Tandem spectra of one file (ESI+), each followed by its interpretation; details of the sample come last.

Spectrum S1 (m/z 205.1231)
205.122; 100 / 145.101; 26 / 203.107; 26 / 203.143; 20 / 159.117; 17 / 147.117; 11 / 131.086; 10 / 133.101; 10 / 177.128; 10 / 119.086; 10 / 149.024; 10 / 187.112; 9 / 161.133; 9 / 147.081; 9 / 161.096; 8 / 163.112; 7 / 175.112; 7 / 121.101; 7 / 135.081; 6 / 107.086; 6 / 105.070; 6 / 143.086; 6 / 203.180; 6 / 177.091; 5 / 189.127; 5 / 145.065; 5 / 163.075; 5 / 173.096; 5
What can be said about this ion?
Ion formula C13H17O2+; adduct and structure open. Observed at 558 s.
Assigned peaks: m/z 105.070 C8H9+; m/z 107.086 C8H11+ (C5H6O2 lost); m/z 119.086 C9H11+ (C4H6O2 lost); m/z 121.101 C9H13+ (C4H4O2 lost); m/z 131.086 C10H11+ (C3H6O2 lost); m/z 133.101 C10H13+ (C3H4O2 lost); m/z 135.081 C9H11O+ (C4H6O lost); m/z 143.086 C11H11+ (C2H6O2 lost); m/z 145.065 C10H9O+ (C3H8O lost); m/z 145.101 C11H13+ (C2H4O2 lost); m/z 147.081 C10H11O+ (C3H6O lost); m/z 147.117 C11H15+ (C2H2O2 lost); m/z 159.117 C12H15+ (CH2O2 lost); m/z 161.096 C11H13O+ (C2H4O lost); m/z 161.133 C12H17+ (CO2 lost); m/z 163.075 C10H11O2+ (C3H6 lost); m/z 163.112 C11H15O+ (C2H2O lost); m/z 173.096 C12H13O+ (CH4O lost); m/z 175.112 C12H15O+ (CH2O lost); m/z 177.091 C11H13O2+ (C2H4 lost); m/z 177.128 C12H17O+ (CO lost); m/z 187.112 C13H15O+ (H2O lost); m/z 205.122 C13H17O2+ (precursor)

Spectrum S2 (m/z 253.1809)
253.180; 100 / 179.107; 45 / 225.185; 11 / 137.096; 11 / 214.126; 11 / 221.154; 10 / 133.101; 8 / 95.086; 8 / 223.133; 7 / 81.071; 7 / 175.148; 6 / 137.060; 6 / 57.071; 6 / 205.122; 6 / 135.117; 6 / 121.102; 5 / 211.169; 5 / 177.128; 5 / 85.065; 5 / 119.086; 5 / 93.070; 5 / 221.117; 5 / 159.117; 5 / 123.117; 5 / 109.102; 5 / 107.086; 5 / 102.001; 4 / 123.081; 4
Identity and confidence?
Ion formula C15H25O3+; adduct and structure open. Observed at 558 s.
Assigned peaks: m/z 57.071 C4H9+; m/z 81.071 C6H9+; m/z 85.065 C5H9O+; m/z 93.070 C7H9+; m/z 95.086 C7H11+; m/z 107.086 C8H11+; m/z 109.102 C8H13+; m/z 119.086 C9H11+; m/z 121.102 C9H13+; m/z 123.081 C8H11O+; m/z 123.117 C9H15+; m/z 133.101 C10H13+; m/z 135.117 C10H15+; m/z 137.060 C8H9O2+; m/z 137.096 C9H13O+; m/z 159.117 C12H15+ (C3H10O3 lost); m/z 175.148 C13H19+ (C2H6O3 lost); m/z 177.128 C12H17O+ (C3H8O2 lost); m/z 179.107 C11H15O2+ (C4H10O lost); m/z 205.122 C13H17O2+ (C2H8O lost); m/z 211.169 C13H23O2+ (C2H2O lost); m/z 221.154 C14H21O2+ (CH4O lost); m/z 223.133 C13H19O3+ (C2H6 lost); m/z 225.185 C14H25O2+ (CO lost); m/z 253.180 C15H25O3+ (precursor)

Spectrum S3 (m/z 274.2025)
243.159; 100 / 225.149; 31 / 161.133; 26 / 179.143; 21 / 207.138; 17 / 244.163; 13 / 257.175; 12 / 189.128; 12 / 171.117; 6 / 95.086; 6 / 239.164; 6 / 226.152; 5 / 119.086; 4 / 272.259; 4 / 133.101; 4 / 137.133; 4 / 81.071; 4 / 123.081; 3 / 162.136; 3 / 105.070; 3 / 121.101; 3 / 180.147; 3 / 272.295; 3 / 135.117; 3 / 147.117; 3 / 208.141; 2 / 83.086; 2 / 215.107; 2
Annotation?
Ion formula C14H28NO4+; adduct and structure open. Observed at 559 s.
Assigned peaks: m/z 95.086 C7H11+; m/z 119.086 C9H11+; m/z 161.133 C12H17+; m/z 171.117 C13H15+; m/z 179.143 C12H19O+ (C2H9NO3 lost); m/z 189.128 C13H17O+ (CH11NO3 lost); m/z 207.138 C13H19O2+ (CH9NO2 lost); m/z 225.149 C13H21O3+ (CH7NO lost); m/z 239.164 C14H23O3+ (H2O + NH3 lost); m/z 243.159 C13H23O4+ (CH5N lost); m/z 257.175 C14H25O4+ (NH3 lost)

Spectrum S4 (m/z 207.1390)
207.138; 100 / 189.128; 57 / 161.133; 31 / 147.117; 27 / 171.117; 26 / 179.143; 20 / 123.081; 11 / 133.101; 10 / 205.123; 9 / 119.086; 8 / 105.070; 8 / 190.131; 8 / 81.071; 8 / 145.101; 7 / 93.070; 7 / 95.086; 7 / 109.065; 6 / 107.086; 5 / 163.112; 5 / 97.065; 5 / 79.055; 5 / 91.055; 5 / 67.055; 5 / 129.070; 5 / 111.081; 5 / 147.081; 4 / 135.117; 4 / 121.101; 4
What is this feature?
Ion formula C13H19O2+; adduct and structure open. May be an in-source fragment of S3. Observed at 559 s.
Assigned peaks: m/z 67.055 C5H7+; m/z 79.055 C6H7+; m/z 81.071 C6H9+; m/z 91.055 C7H7+; m/z 93.070 C7H9+; m/z 95.086 C7H11+; m/z 97.065 C6H9O+; m/z 105.070 C8H9+; m/z 107.086 C8H11+; m/z 109.065 C7H9O+ (C6H10O lost); m/z 111.081 C7H11O+ (C6H8O lost); m/z 119.086 C9H11+ (C4H8O2 lost); m/z 121.101 C9H13+ (C4H6O2 lost); m/z 123.081 C8H11O+ (C5H8O lost); m/z 129.070 C10H9+ (C3H10O2 lost); m/z 133.101 C10H13+ (C3H6O2 lost); m/z 135.117 C10H15+ (C3H4O2 lost); m/z 145.101 C11H13+ (C2H6O2 lost); m/z 147.081 C10H11O+ (C3H8O lost); m/z 147.117 C11H15+ (C2H4O2 lost); m/z 161.133 C12H17+ (CH2O2 lost); m/z 163.112 C11H15O+ (C2H4O lost); m/z 171.117 C13H15+ (2 H2O lost); m/z 179.143 C12H19O+ (CO lost); m/z 189.128 C13H17O+ (H2O lost); m/z 207.138 C13H19O2+ (precursor)

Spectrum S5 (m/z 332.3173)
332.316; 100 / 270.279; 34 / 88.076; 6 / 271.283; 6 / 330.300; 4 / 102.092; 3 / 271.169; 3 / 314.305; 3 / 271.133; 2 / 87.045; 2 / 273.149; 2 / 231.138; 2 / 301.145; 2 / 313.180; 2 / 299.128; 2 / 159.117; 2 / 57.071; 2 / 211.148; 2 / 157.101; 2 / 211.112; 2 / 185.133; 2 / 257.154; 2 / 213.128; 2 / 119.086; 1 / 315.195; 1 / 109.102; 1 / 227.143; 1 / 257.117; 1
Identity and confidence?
Ion formula C19H42NO3+; adduct and structure open. Observed at 560 s.
Assigned peaks: m/z 57.071 C4H9+; m/z 87.045 C4H7O2+; m/z 88.076 C4H10NO+; m/z 102.092 C5H12NO+; m/z 109.102 C8H13+; m/z 119.086 C9H11+; m/z 270.279 C17H36NO+ (C2H6O2 lost); m/z 332.316 C19H42NO3+ (precursor)

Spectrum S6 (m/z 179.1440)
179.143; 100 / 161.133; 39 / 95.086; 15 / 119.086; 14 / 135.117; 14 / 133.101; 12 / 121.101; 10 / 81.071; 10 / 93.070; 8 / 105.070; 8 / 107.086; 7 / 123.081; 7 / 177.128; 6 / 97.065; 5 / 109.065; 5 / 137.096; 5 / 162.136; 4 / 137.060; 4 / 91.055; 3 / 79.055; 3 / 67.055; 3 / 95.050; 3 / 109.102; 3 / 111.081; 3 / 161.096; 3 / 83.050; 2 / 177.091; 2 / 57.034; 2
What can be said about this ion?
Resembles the [M+H-2H2O]+ spectrum of 10-Hydroxydecanoic acid (O=C(O)CCCCCCCCCO, m/z 153.1274); the precursor differs by +C2H2. That gives C12H19O+. Most simply C2H2 more (two carbons and a double bond), position undetermined. Treat the relationship as a lead only. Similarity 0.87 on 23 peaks. Possibly an in-source product of S3. Observed at 560 s.
Assigned peaks: m/z 57.034 C3H5O+; m/z 67.055 C5H7+; m/z 79.055 C6H7+; m/z 81.071 C6H9+ (C6H10O lost); m/z 83.050 C5H7O+ (C7H12 lost); m/z 91.055 C7H7+ (C5H12O lost); m/z 93.070 C7H9+ (C5H10O lost); m/z 95.050 C6H7O+ (C6H12 lost); m/z 95.086 C7H11+ (C5H8O lost); m/z 97.065 C6H9O+ (C6H10 lost); m/z 105.070 C8H9+ (C4H10O lost); m/z 107.086 C8H11+ (C4H8O lost); m/z 109.065 C7H9O+ (C5H10 lost); m/z 109.102 C8H13+ (C4H6O lost); m/z 111.081 C7H11O+ (C5H8 lost); m/z 119.086 C9H11+ (C3H8O lost); m/z 121.101 C9H13+ (C3H6O lost); m/z 123.081 C8H11O+ (C4H8 lost); m/z 133.101 C10H13+ (C2H6O lost); m/z 135.117 C10H15+ (C2H4O lost); m/z 137.096 C9H13O+ (C3H6 lost); m/z 161.133 C12H17+ (H2O lost); m/z 179.143 C12H19O+ (precursor)

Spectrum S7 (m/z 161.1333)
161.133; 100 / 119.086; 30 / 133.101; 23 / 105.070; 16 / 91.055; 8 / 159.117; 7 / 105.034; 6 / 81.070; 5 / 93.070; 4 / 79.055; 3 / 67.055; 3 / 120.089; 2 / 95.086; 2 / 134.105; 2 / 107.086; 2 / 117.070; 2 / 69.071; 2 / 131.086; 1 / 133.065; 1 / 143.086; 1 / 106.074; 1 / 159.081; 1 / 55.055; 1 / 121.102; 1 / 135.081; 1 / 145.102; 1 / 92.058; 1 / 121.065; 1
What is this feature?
Ion formula C12H17+; adduct and structure open. Observed at 560 s.
Assigned peaks: m/z 67.055 C5H7+ (C7H10 lost); m/z 69.071 C5H9+ (C7H8 lost); m/z 79.055 C6H7+ (C6H10 lost); m/z 81.070 C6H9+ (C6H8 lost); m/z 91.055 C7H7+ (C5H10 lost); m/z 93.070 C7H9+ (C5H8 lost); m/z 95.086 C7H11+ (C5H6 lost); m/z 105.070 C8H9+ (C4H8 lost); m/z 107.086 C8H11+ (C4H6 lost); m/z 117.070 C9H9+ (C3H8 lost); m/z 119.086 C9H11+ (C3H6 lost); m/z 131.086 C10H11+ (C2H6 lost); m/z 133.101 C10H13+ (C2H4 lost); m/z 161.133 C12H17+ (precursor)

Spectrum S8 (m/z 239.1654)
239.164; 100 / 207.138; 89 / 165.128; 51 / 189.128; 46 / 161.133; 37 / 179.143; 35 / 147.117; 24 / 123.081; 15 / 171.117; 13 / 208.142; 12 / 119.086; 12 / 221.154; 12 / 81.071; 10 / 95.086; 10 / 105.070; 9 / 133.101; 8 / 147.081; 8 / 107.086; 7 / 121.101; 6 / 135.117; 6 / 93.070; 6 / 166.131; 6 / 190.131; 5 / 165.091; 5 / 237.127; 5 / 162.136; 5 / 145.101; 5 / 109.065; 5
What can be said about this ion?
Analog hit: Methyl jasmonate | CCC=CCC1C(=O)CCC1CC(=O)OC | [M+H]+ | delta +14.0157 | +CH2. That gives C14H22O3 ([M+H]+). Reads as one more CH2 (methylated form or homolog). The link is tentative. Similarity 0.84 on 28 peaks. Observed at 560 s.
Assigned peaks: m/z 81.071 C6H9+; m/z 93.070 C7H9+; m/z 95.086 C7H11+; m/z 105.070 C8H9+; m/z 107.086 C8H11+; m/z 109.065 C7H9O+; m/z 119.086 C9H11+; m/z 121.101 C9H13+; m/z 123.081 C8H11O+; m/z 133.101 C10H13+; m/z 135.117 C10H15+; m/z 145.101 C11H13+ (C3H10O3 lost); m/z 147.117 C11H15+ (C3H8O3 lost); m/z 161.133 C12H17+ (C2H6O3 lost); m/z 165.091 C10H13O2+ (C4H10O lost); m/z 165.128 C11H17O+ (C3H6O2 lost); m/z 179.143 C12H19O+ (C2H4O2 lost); m/z 189.128 C13H17O+ (CH6O2 lost); m/z 207.138 C13H19O2+ (CH4O lost); m/z 221.154 C14H21O2+ (H2O lost); m/z 239.164 C14H23O3+ (precursor)

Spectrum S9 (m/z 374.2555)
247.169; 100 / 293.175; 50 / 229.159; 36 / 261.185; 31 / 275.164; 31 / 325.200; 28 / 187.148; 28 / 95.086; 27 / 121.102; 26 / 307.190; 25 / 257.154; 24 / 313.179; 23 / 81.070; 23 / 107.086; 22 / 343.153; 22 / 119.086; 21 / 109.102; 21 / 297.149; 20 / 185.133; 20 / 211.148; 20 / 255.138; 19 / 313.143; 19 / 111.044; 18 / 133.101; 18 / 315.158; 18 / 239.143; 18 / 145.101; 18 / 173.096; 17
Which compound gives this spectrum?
C19H36NO6+; most likely C19H32O6 as [M+NH4]+. No structure assigned. Observed at 561 s.
Assigned peaks: m/z 81.070 C6H9+; m/z 95.086 C7H11+; m/z 107.086 C8H11+; m/z 109.102 C8H13+; m/z 111.044 C6H7O2+; m/z 119.086 C9H11+; m/z 121.102 C9H13+; m/z 133.101 C10H13+; m/z 145.101 C11H13+; m/z 173.096 C12H13O+; m/z 185.133 C14H17+; m/z 187.148 C14H19+; m/z 211.148 C16H19+; m/z 229.159 C16H21O+; m/z 247.169 C16H23O2+; m/z 257.154 C17H21O2+; m/z 261.185 C17H25O2+; m/z 275.164 C17H23O3+ (C2H13NO3 lost); m/z 293.175 C17H25O4+ (C2H11NO2 lost); m/z 307.190 C18H27O4+ (CH9NO2 lost)

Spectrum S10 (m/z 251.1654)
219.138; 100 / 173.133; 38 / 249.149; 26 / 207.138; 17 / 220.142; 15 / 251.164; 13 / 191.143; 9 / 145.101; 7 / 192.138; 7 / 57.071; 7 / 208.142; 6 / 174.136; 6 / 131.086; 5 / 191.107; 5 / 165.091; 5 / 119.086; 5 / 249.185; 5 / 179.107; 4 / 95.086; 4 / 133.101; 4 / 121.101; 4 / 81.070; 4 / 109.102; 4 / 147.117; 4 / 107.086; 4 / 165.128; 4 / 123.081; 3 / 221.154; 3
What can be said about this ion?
Ion formula C15H23O3+; adduct and structure open. Observed at 561 s.
Assigned peaks: m/z 57.071 C4H9+; m/z 95.086 C7H11+; m/z 119.086 C9H11+; m/z 121.101 C9H13+; m/z 131.086 C10H11+; m/z 133.101 C10H13+; m/z 145.101 C11H13+; m/z 165.091 C10H13O2+ (C5H10O lost); m/z 173.133 C13H17+ (C2H6O3 lost); m/z 179.107 C11H15O2+ (C4H8O lost); m/z 191.107 C12H15O2+ (C3H8O lost); m/z 191.143 C13H19O+ (C2H4O2 lost); m/z 207.138 C13H19O2+ (C2H4O lost); m/z 219.138 C14H19O2+ (CH4O lost); m/z 251.164 C15H23O3+ (precursor)

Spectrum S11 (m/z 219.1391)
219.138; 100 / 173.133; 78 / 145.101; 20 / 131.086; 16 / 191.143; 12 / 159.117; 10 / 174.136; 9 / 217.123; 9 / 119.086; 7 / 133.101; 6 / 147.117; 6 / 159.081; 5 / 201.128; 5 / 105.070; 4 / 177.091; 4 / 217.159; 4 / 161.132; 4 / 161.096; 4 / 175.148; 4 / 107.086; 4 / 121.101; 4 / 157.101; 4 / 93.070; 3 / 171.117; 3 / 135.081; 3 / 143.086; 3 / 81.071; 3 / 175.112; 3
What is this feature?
Ion formula C14H19O2+; adduct and structure open. Observed at 561 s.
Assigned peaks: m/z 93.070 C7H9+; m/z 105.070 C8H9+; m/z 107.086 C8H11+; m/z 119.086 C9H11+; m/z 121.101 C9H13+ (C5H6O2 lost); m/z 131.086 C10H11+ (C4H8O2 lost); m/z 133.101 C10H13+ (C4H6O2 lost); m/z 145.101 C11H13+ (C3H6O2 lost); m/z 147.117 C11H15+ (C3H4O2 lost); m/z 157.101 C12H13+ (C2H6O2 lost); m/z 159.081 C11H11O+ (C3H8O lost); m/z 159.117 C12H15+ (C2H4O2 lost); m/z 161.096 C11H13O+ (C3H6O lost); m/z 161.132 C12H17+ (C2H2O2 lost); m/z 173.133 C13H17+ (CH2O2 lost); m/z 175.148 C13H19+ (CO2 lost); m/z 177.091 C11H13O2+ (C3H6 lost); m/z 191.143 C13H19O+ (CO lost); m/z 201.128 C14H17O+ (H2O lost); m/z 219.138 C14H19O2+ (precursor)

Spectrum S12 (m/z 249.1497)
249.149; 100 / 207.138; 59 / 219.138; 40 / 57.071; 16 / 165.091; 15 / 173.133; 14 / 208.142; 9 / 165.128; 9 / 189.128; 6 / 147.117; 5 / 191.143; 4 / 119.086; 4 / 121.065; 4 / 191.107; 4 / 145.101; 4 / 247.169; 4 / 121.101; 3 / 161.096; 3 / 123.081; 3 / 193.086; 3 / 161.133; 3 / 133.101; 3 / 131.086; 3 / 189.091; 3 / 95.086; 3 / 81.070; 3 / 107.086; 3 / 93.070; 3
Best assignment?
Ion formula C15H21O3+; adduct and structure open. Observed at 562 s.
Assigned peaks: m/z 57.071 C4H9+; m/z 81.070 C6H9+; m/z 93.070 C7H9+; m/z 95.086 C7H11+; m/z 107.086 C8H11+; m/z 119.086 C9H11+; m/z 121.065 C8H9O+; m/z 121.101 C9H13+; m/z 123.081 C8H11O+; m/z 131.086 C10H11+; m/z 133.101 C10H13+; m/z 145.101 C11H13+; m/z 147.117 C11H15+; m/z 161.096 C11H13O+ (C4H8O2 lost); m/z 161.133 C12H17+ (C3H4O3 lost); m/z 165.091 C10H13O2+ (C5H8O lost); m/z 165.128 C11H17O+ (C4H4O2 lost); m/z 173.133 C13H17+ (C2H4O3 lost); m/z 189.091 C12H13O2+ (C3H8O lost); m/z 189.128 C13H17O+ (C2H4O2 lost); m/z 191.107 C12H15O2+ (C3H6O lost); m/z 191.143 C13H19O+ (C2H2O2 lost); m/z 193.086 C11H13O3+ (C4H8 lost); m/z 207.138 C13H19O2+ (C2H2O lost); m/z 219.138 C14H19O2+ (CH2O lost); m/z 249.149 C15H21O3+ (precursor)

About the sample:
Listed for the study as a whole: Synechococcus, environmental samples
Mass spectrometer: Q Exactive HF-X
Preparation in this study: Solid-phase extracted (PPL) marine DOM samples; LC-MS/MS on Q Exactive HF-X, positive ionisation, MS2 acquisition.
Method: positive mode, MS2, Q Exactive HF-X
Study: DOM Interlab-LCMS 2021 - lab 18
